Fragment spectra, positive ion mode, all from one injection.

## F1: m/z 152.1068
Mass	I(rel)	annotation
134.096	100	C9H12N+ (H2O lost)
152.107	55	C9H14NO+ (precursor)
119.073	18	C8H9N+•
107.073	17	C7H9N+•
108.081	10	C7H10N+ (C2H4O lost)
110.060	7	C6H8NO+ (C3H6 lost)
121.084	4
132.081	3
106.065	2
117.070	2
118.065	1
134.061	1
Call: Ion C9H14NO+, likely [M+H]+ of C9H13NO; structure open. RT = 0.9 min

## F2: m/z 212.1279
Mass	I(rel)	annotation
164.107	100	C10H14NO+ (CH4O2 lost)
195.125	43	C11H17NO2+•
212.128	33	C11H18NO3+ (precursor)
167.094	9
194.117	9	C11H16NO2+ (H2O lost)
136.076	6	C8H10NO+ (C3H8O2 lost)
150.091	6	C9H12NO+ (C2H6O2 lost)
149.084	3
120.081	2
168.102	2
Call: Ion C11H18NO3+, likely [M+H]+ of C11H17NO3; structure open. RT = 0.9 min.
Possible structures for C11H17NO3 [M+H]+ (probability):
- N,N-bis(2-hydroxyethyl)-4-methylbenzeneamine oxide, Cc1ccc([N+]([O-])(CCO)CCO)cc1, p=23%
- 5-[bis(2-hydroxyethyl)amino]-2-methylphenol, Cc1ccc(N(CCO)CCO)cc1O, p=5%
- 2-[N-(2-hydroxyethyl)-3-methoxyanilino]ethanol, COc1cccc(N(CCO)CCO)c1, p=3%
- none of these, p=69%

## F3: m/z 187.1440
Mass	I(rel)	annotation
145.133	100	C7H17N2O+ (C2H2O lost)
128.107	82	C7H14NO+ (piece *CCCCCNC(C)=O)
86.096	59	C5H12N+
187.144	29	C9H19N2O2+ (precursor)
95.085	6	C7H11+ (C2H8N2O2 lost)
114.091	6	C6H12NO+ (piece *CCCCNC(C)=O)
131.118	4	C6H15N2O+ (C3H4O lost)
81.070	4
169.133	4
123.080	2
97.065	2
169.085	2
151.075	1
Call: Best structure, with high confidence: N-(5-acetamidopentyl)acetamide, CC(=O)NCCCCCNC(C)=O (C9H18N2O2, [M+H]+). Likely class: Carboxylic acids and derivatives. RT = 0.6 min.
Possible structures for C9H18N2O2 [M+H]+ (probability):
- N-(5-acetamidopentyl)acetamide, CC(=O)NCCCCCNC(C)=O, p=99%
- none of these, p=1%

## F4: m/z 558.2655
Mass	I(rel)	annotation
558.267	100	C26H36N7O7+ (precursor)
136.076	55	C8H10NO+
197.103	45	C8H13N4O2+
395.204	16	C17H27N6O5+
214.130	15	C8H16N5O2+
232.140	15	C8H18N5O3+
140.082	10	C6H10N3O+
155.081	9	C7H11N2O2+
345.144	8	C18H21N2O5+
115.087	8	C5H11N2O+
112.087	5	C5H10N3+
138.066	5	C6H8N3O+
360.167	5	C17H22N5O4+
172.108	4	C7H14N3O2+
152.082	4	C7H10N3O+
180.077	4	C8H10N3O2+
127.087	4	C6H11N2O+
275.150	3
182.081	3	C9H12NO3+
349.198	3
321.155	3	C15H21N4O4+
75.055	2	C2H7N2O+
113.071	2	C5H9N2O+
377.193	2
343.141	2
95.060	2
169.108	2
523.230	2
Call: Ion C26H36N7O7+, likely [M+H]+ of C26H35N7O7; structure open. Likely class: Polypeptides. RT = 1.0 min.
Possible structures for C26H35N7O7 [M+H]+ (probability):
- N=C(N)NCCCC(NC(=O)CN)C(=O)NC(Cc1ccc(O)cc1)C(=O)NC(Cc1ccc(O)cc1)C(=O)O (in silico), p=13%
- none of these, p=87%

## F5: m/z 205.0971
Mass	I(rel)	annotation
188.070	100	C11H10NO2+ (NH3 lost)
146.060	71	C9H8NO+ (C2H5NO lost)
144.081	12	C10H10N+ (CH3NO2 lost)
118.065	8	C8H8N+ (C3H5NO2 lost)
159.092	8	C10H11N2+ (CH2O2 lost)
132.081	4	C9H10N+ (C2H3NO2 lost)
170.060	4	C11H8NO+ (H2O + NH3 lost)
205.097	2	C11H13N2O2+ (precursor)
122.068	1
142.065	1	C10H8N+ (CH5NO2 lost)
84.056	1
130.065	1	C9H8N+ (C2H5NO2 lost)
143.073	1
Call: [M+H]+, C11H12N2O2, NC(Cc1c[nH]c2ccccc12)C(=O)O, Tryptophan [level 2] Ambiguous: O=C(O)CNCc1c[nH]c2ccccc12 fits too. RT = 0.8 min

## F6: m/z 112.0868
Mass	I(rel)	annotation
95.060	100	C5H7N2+ (NH3 lost)
112.087	43	C5H10N3+ (precursor)
83.060	7	C4H7N2+ (CH3N lost)
95.024	1
96.044	1
Call: Best structure, with high confidence: Histamine, NCCc1c[nH]cn1 (C5H9N3, [M+H]+). RT = 0.3 min.
Possible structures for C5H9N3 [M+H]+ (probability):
- Histamine, NCCc1c[nH]cn1, p=97%
- none of these, p=3%

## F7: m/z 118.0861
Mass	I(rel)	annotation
118.086	100	C5H12NO2+ (precursor)
101.060	40	C5H9O2+ (NH3 lost)
100.076	12	C5H10NO+ (H2O lost)
76.076	7	C3H10NO+ (C2H2O lost)
83.049	5	C5H7O+ (H2O + NH3 lost)
82.065	2	C5H8N+ (2 H2O lost)
Call: Ion formula C5H12NO2+; adduct and structure open. RT = 0.3 min

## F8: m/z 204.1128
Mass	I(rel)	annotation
204.113	100	C11H14N3O+ (precursor)
121.065	89	C8H9O+ (C3H5N3 lost)
84.056	71	C3H6N3+
93.070	3
103.054	2
91.054	1
Call: Ion C11H14N3O+, likely [M+H]+ of C11H13N3O; structure open. RT = 0.9 min

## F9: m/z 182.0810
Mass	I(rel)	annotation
136.076	100	C8H10NO+ (CH2O2 lost)
165.054	45	C9H9O3+ (NH3 lost)
123.044	37	C7H7O2+ (C2H5NO lost)
119.049	23	C8H7O+ (CH5NO2 lost)
147.044	20	C9H7O2+ (H2O + NH3 lost)
91.054	8	C7H7+ (C2H5NO3 lost)
182.080	5	C9H12NO3+ (precursor)
95.049	3	C6H7O+ (C3H5NO2 lost)
95.060	1
Call: Putatively Tyrosine (C9H11NO3, [M+H]+): NC(Cc1ccc(O)cc1)C(=O)O. RT = 0.4 min

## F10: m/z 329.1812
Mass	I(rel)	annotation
105.066	100	C3H9N2O2+
86.096	55	C5H12N+
197.128	48	C10H17N2O2+
312.154	16	C14H22N3O5+ (NH3 lost)
131.081	15	C5H11N2O2+
225.123	14	C11H17N2O3+
84.044	13	C4H6NO+
311.171	12	C14H23N4O4+ (H2O lost)
87.055	9	C3H7N2O+
86.060	7	C4H8NO+
141.066	6	C6H9N2O2+
284.159	5	C13H22N3O4+ (CH3NO lost)
129.066	5	C5H9N2O2+
201.123	3
129.102	3
200.139	2
88.039	2
143.118	2
113.071	2
156.102	1
112.087	1
132.065	1
266.150	1
142.050	1
294.144	1
171.076	1
Call: Ion C14H25N4O5+, likely [M+H]+ of C14H24N4O5; structure open. RT = 1.0 min.
Possible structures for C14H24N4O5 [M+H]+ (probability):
- CC(C)CC(NC(=O)C1CCC(=O)N1)C(=O)NC(CO)C(N)=O (in silico), p=19%
- none of these, p=81%

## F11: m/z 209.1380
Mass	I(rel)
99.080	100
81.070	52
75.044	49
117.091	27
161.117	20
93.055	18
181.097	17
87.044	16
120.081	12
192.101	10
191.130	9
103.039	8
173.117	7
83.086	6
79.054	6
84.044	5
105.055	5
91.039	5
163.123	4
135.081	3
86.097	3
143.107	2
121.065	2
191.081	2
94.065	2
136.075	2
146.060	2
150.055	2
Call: No annotation. RT = 0.6 min

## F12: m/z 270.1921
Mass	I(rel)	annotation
270.192	100	C12H24N5O2+ (precursor)
211.144	75	C11H19N2O2+ (CH5N3 lost)
183.149	19	C10H19N2O+ (C2H5N3O lost)
253.166	14	C12H21N4O2+ (NH3 lost)
98.060	4	C5H8NO+
86.096	4	C5H12N+
210.160	3	C11H20N3O+ (CH4N2O lost)
182.165	2
166.123	2
225.172	2
141.102	1
228.170	1
236.140	1
112.087	1
115.087	1
185.103	1
138.128	1
Call: Ion C12H24N5O2+, likely [M+H]+ of C12H23N5O2; structure open. RT = 0.8 min.
Possible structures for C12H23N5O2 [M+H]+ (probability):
- cyclo(L-Leu-Arg), CC(C)CC1NC(=O)C(CCCNC(=N)N)NC1=O, p=44%
- CCC(C)C1NC(=O)C(CCCNC(=N)N)NC1=O (in silico), p=7%
- none of these, p=49%

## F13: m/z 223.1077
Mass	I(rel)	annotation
120.081	100	C8H10N+ phenylalanine immonium
166.086	62	C9H12NO2+ (piece *NC(Cc1ccccc1)C(=O)O)
177.102	22	C10H13N2O+ (CH2O2 lost)
186.090	10
223.107	4	C11H15N2O3+ (precursor)
185.082	3
131.049	2	C9H7O+ (C2H8N2O2 lost)
149.060	2	C9H9O2+ (piece *C(Cc1ccccc1)C(=O)O)
99.044	1
178.118	1
103.054	1	C8H7+
Call: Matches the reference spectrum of Glycyl-L-phenylalanine. Formula C11H14N2O3, ion [M+H]+, structure NCC(=O)NC(Cc1ccccc1)C(=O)O. RT = 0.9 min

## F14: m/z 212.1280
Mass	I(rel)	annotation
164.107	100	C10H14NO+ (CH4O2 lost)
195.125	41	C11H17NO2+•
212.128	30	C11H18NO3+ (precursor)
194.117	8	C11H16NO2+ (H2O lost)
167.094	6
150.091	5	C9H12NO+ (C2H6O2 lost)
136.076	5	C8H10NO+ (C3H8O2 lost)
149.083	2
120.081	1
168.102	1
Call: Ion C11H18NO3+, likely [M+H]+ of C11H17NO3; structure open. RT = 0.8 min.
Possible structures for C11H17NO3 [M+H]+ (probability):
- N,N-bis(2-hydroxyethyl)-4-methylbenzeneamine oxide, Cc1ccc([N+]([O-])(CCO)CCO)cc1, p=23%
- 5-[bis(2-hydroxyethyl)amino]-2-methylphenol, Cc1ccc(N(CCO)CCO)cc1O, p=5%
- 2-[N-(2-hydroxyethyl)-3-methoxyanilino]ethanol, COc1cccc(N(CCO)CCO)c1, p=3%
- none of these, p=69%

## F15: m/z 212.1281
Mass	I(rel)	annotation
212.128	100	C11H18NO3+ (precursor)
164.107	45	C10H14NO+ (CH4O2 lost)
194.117	31	C11H16NO2+ (H2O lost)
167.094	25	C9H13NO2+•
150.091	19	C9H12NO+ (C2H6O2 lost)
195.125	17	C11H17NO2+•
136.076	16	C8H10NO+ (C3H8O2 lost)
149.083	6	C9H11NO+•
168.102	5	C9H14NO2+ (C2H4O lost)
176.107	3	C11H14NO+ (2 H2O lost)
134.060	1
123.068	1
120.081	1
106.065	1
148.075	1
151.099	1
107.049	1
124.075	1
132.080	1
109.065	1
105.070	1
166.086	1
122.096	1
Call: Ion formula C11H18NO3+; adduct and structure open. RT = 0.7 min

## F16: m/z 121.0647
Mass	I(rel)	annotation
121.065	100	C8H9O+ (precursor)
93.070	36	C7H9+ (CO lost)
103.054	29	C8H7+ (H2O lost)
91.054	22	C7H7+ (CH2O lost)
95.049	5	C6H7O+ (C2H2 lost)
84.960	3
104.057	1
79.054	1
94.040	1
93.045	1
Call: Ion formula C8H9O+; adduct and structure open. RT = 0.7 min

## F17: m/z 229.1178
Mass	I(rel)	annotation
116.071	100	C5H10NO2+
86.096	50	C5H12N+
183.113	40	C9H15N2O2+ (CH2O2 lost)
84.044	24	C4H6NO+
118.086	21	C5H12NO2+
165.111	7
229.121	4
138.091	4
155.118	4
196.128	2
211.108	2
151.039	2
98.060	2
Call: Ion C10H17N2O4+, likely [M+H]+ of C10H16N2O4; structure open. RT = 0.9 min.
Possible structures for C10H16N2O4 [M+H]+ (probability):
- Pyroglutamylvaline, CC(C)C(NC(=O)C1CCC(=O)N1)C(=O)O, p=24%
- Hydroxyprolyl-Proline, O=C(O)C1CCCN1C(=O)C1CC(O)CN1, p=3%
- CC(C)C(N)C(=O)N1C(=O)CCC1C(=O)O, p=3%
- none of these, p=70%

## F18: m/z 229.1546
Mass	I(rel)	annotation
229.155	100	C11H21N2O3+ (precursor)
116.071	82	C5H10NO2+
86.096	46	C5H12N+
183.113	18	C9H15N2O2+ (C2H6O lost)
211.108	7
183.149	6	C10H19N2O+ (CH2O2 lost)
84.045	5	C4H6NO+
129.102	4	C6H13N2O+
112.076	3
130.106	3
151.039	3
140.071	2
155.118	2
118.086	2
138.091	2
212.111	1
132.102	1
100.076	1
121.065	1
84.081	1
86.060	1
211.144	1
114.055	1
98.060	1
Call: Ion C11H21N2O3+, likely [M+H]+ of C11H20N2O3; structure open. RT = 0.7 min.
Possible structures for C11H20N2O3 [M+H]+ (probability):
- Leucylproline, CC(C)CC(N)C(=O)N1CCCC1C(=O)O, p=5%
- Pro-ile, CCC(C)C(NC(=O)C1CCCN1)C(=O)O, p=4%
- H-Ile-Pro-OH, CCC(C)C(N)C(=O)N1CCCC1C(=O)O, p=4%
- none of these, p=87%

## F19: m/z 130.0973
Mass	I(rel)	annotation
112.087	100	C5H10N3+ (H2O lost)
130.097	49	C5H12N3O+ (precursor)
98.071	15	C4H8N3+ (CH4O lost)
84.081	8
88.076	2
84.044	2
Call: Ion formula C5H12N3O+; adduct and structure open. RT = 0.3 min

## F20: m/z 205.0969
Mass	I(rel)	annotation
188.070	100	C11H10NO2+ (NH3 lost)
146.060	67	C9H8NO+ (C2H5NO lost)
144.081	11	C10H10N+ (CH3NO2 lost)
159.092	8	C10H11N2+ (CH2O2 lost)
118.065	8	C8H8N+ (C3H5NO2 lost)
170.060	4	C11H8NO+ (H2O + NH3 lost)
132.081	4	C9H10N+ (C2H3NO2 lost)
122.068	2
205.097	2	C11H13N2O2+ (precursor)
84.056	1
143.073	1
121.065	1
Call: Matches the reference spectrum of Tryptophan. Formula C11H12N2O2, ion [M+H]+, structure c1[nH]c2ccccc2c1CC(N)C(=O)O. The isomer O=C(O)CNCc1c[nH]c2ccccc12 fits about as well. RT = 0.9 min

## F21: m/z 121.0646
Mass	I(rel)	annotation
121.065	100	C8H9O+ (precursor)
93.070	37	C7H9+ (CO lost)
103.054	30	C8H7+ (H2O lost)
91.054	23	C7H7+ (CH2O lost)
95.049	5	C6H7O+ (C2H2 lost)
81.034	1
77.039	1
105.045	1
Call: Ion formula C8H9O+; adduct and structure open. RT = 0.3 min

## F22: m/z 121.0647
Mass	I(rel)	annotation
121.065	100	C8H9O+ (precursor)
93.070	38	C7H9+ (CO lost)
103.054	30	C8H7+ (H2O lost)
91.054	23	C7H7+ (CH2O lost)
95.049	5	C6H7O+ (C2H2 lost)
81.034	1
77.039	1
Call: Ion formula C8H9O+; adduct and structure open. RT = 0.4 min

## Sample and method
Source: Homo sapiens
Mass spectrometer: Q Exactive
Clinical group: no disease reported
Extract: methanol-water (1:1)
Material: tooth powder
Method: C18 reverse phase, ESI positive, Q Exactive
Data set: phase2 1000 teeth
